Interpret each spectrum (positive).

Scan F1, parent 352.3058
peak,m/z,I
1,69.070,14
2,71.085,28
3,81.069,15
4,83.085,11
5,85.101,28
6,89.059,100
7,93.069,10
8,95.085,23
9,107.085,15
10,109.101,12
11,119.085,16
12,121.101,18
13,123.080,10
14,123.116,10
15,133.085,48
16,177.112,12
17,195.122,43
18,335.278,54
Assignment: Ion C18H42NO5+, likely [M+NH4]+ of C18H38O5; structure open. Class: Organooxygen compounds. RT 607 s.
Candidates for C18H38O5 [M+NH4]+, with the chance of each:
2-[2-[2-(2-decoxyethoxy)ethoxy]ethoxy]ethanol, CCCCCCCCCCOCCOCCOCCOCCO (0.19)
none of these (0.81)
Peak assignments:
69.070 C5H9+
71.085 C5H11+
81.069 C6H9+
83.085 C6H11+
85.101 C6H13+
93.069 C7H9+
95.085 C7H11+
107.085 C8H11+
109.101 C8H13+
119.085 C9H11+
121.101 C9H13+
123.080 C8H11O+
123.116 C9H15+
195.122 C8H19O5+
335.278 C18H39O5+ loss of NH3

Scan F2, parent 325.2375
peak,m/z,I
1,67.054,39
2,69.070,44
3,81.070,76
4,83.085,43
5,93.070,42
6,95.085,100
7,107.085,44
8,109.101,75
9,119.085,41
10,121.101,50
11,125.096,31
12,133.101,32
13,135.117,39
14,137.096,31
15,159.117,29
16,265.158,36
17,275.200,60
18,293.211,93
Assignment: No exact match. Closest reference: FA 18:2;O3 ([M+H-H2O]+ 311.2217), shifted by +14.0157 (+CH2). Ion formula C19H33O4+. Treat the relationship as a lead only. RT 608 s.
Peak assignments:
67.054 C5H7+
69.070 C5H9+
81.070 C6H9+
83.085 C6H11+
93.070 C7H9+
95.085 C7H11+
107.085 C8H11+
109.101 C8H13+
119.085 C9H11+
121.101 C9H13+
125.096 C8H13O+
133.101 C10H13+
135.117 C10H15+
137.096 C9H13O+
159.117 C12H15+
275.200 C18H27O2+ loss of CH6O2
293.211 C18H29O3+ loss of CH4O

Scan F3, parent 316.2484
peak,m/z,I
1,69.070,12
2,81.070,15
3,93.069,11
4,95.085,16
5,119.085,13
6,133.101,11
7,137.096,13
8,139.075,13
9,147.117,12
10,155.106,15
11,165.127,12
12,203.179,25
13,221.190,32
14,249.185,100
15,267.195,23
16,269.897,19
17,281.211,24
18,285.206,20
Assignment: The ion is C17H34NO4+. RT 605 s.
Peak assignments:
69.070 C5H9+
81.070 C6H9+
93.069 C7H9+
95.085 C7H11+
119.085 C9H11+
133.101 C10H13+
137.096 C9H13O+
139.075 C8H11O2+
147.117 C11H15+
155.106 C9H15O2+
165.127 C11H17O+
203.179 C15H23+
221.190 C15H25O+ loss of C2H9NO3
249.185 C16H25O2+ loss of CH9NO2
267.195 C16H27O3+ loss of CH7NO
281.211 C17H29O3+ loss of H2O + NH3
285.206 C16H29O4+ loss of CH5N

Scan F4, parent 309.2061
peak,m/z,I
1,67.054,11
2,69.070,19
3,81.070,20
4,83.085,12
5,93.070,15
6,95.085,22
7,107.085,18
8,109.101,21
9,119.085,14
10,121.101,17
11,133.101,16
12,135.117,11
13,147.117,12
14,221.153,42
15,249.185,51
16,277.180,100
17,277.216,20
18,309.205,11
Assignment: The ion is C18H29O4+. RT 608 s.
Peak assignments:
67.054 C5H7+
69.070 C5H9+
81.070 C6H9+
83.085 C6H11+
93.070 C7H9+
95.085 C7H11+
107.085 C8H11+
109.101 C8H13+
119.085 C9H11+
121.101 C9H13+
133.101 C10H13+
135.117 C10H15+
147.117 C11H15+
221.153 C14H21O2+ loss of C4H8O2
249.185 C16H25O2+ loss of C2H4O2
277.180 C17H25O3+ loss of CH4O
309.205 C18H29O4+ (precursor)

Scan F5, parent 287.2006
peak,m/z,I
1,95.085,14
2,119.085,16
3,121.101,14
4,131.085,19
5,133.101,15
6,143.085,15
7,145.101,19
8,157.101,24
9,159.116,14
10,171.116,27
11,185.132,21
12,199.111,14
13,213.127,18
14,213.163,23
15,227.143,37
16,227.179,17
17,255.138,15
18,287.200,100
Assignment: The ion is C19H27O2+. RT 607 s.
Peak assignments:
95.085 C7H11+
119.085 C9H11+
121.101 C9H13+
131.085 C10H11+
133.101 C10H13+
143.085 C11H11+
145.101 C11H13+
157.101 C12H13+
159.116 C12H15+
171.116 C13H15+
185.132 C14H17+
199.111 C14H15O+ loss of C5H12O
213.127 C15H17O+ loss of C4H10O
213.163 C16H21+ loss of C3H6O2
227.143 C16H19O+ loss of C3H8O
227.179 C17H23+ loss of C2H4O2
287.200 C19H27O2+ (precursor)

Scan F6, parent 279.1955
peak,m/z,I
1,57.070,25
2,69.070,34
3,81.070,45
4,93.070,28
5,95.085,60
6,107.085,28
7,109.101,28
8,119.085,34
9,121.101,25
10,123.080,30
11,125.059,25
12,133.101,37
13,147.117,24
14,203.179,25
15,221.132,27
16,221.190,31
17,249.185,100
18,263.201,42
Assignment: The ion is C17H27O3+. RT 606 s.
Peak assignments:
57.070 C4H9+
69.070 C5H9+
81.070 C6H9+
93.070 C7H9+
95.085 C7H11+
107.085 C8H11+
109.101 C8H13+
119.085 C9H11+
121.101 C9H13+
123.080 C8H11O+
125.059 C7H9O2+
133.101 C10H13+
147.117 C11H15+
203.179 C15H23+ loss of C2H4O3
221.190 C15H25O+ loss of C2H2O2
249.185 C16H25O2+ loss of CH2O

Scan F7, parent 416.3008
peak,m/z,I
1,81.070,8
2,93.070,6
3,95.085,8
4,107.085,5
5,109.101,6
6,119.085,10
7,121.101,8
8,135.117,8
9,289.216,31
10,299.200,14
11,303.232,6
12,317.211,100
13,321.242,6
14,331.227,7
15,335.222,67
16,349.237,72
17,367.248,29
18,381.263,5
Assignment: Ion C22H42NO6+, likely [M+NH4]+ of C22H38O6; structure open. RT 606 s.
Peak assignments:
81.070 C6H9+
93.070 C7H9+
95.085 C7H11+
107.085 C8H11+
109.101 C8H13+
119.085 C9H11+
121.101 C9H13+
135.117 C10H15+
289.216 C19H29O2+
299.200 C20H27O2+
303.232 C20H31O2+
317.211 C20H29O3+ loss of C2H13NO3
321.242 C20H33O3+ loss of C2H9NO3
331.227 C21H31O3+ loss of CH11NO3
335.222 C20H31O4+ loss of C2H11NO2
349.237 C21H33O4+ loss of CH9NO2
367.248 C21H35O5+ loss of CH7NO
381.263 C22H37O5+ loss of H2O + NH3

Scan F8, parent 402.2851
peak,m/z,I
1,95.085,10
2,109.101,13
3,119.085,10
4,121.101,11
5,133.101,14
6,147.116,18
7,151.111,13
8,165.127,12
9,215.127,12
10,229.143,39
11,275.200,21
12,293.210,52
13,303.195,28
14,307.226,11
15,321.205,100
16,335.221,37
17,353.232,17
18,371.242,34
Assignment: Ion C21H40NO6+, likely [M+NH4]+ of C21H36O6; structure open. RT 607 s.
Peak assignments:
95.085 C7H11+
109.101 C8H13+
119.085 C9H11+
121.101 C9H13+
133.101 C10H13+
147.116 C11H15+
151.111 C10H15O+
165.127 C11H17O+
215.127 C11H19O4+
229.143 C12H21O4+
275.200 C18H27O2+
293.210 C18H29O3+
303.195 C19H27O3+ loss of C2H13NO3
307.226 C19H31O3+ loss of C2H9NO3
321.205 C19H29O4+ loss of C2H11NO2
335.221 C20H31O4+ loss of CH9NO2
353.232 C20H33O5+ loss of CH7NO
371.242 C20H35O6+ loss of CH5N

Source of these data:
MS platform: Orbitrap Fusion Lumos
Material: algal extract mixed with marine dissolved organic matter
Method: positive mode, MS2, Orbitrap Fusion Lumos
Dataset: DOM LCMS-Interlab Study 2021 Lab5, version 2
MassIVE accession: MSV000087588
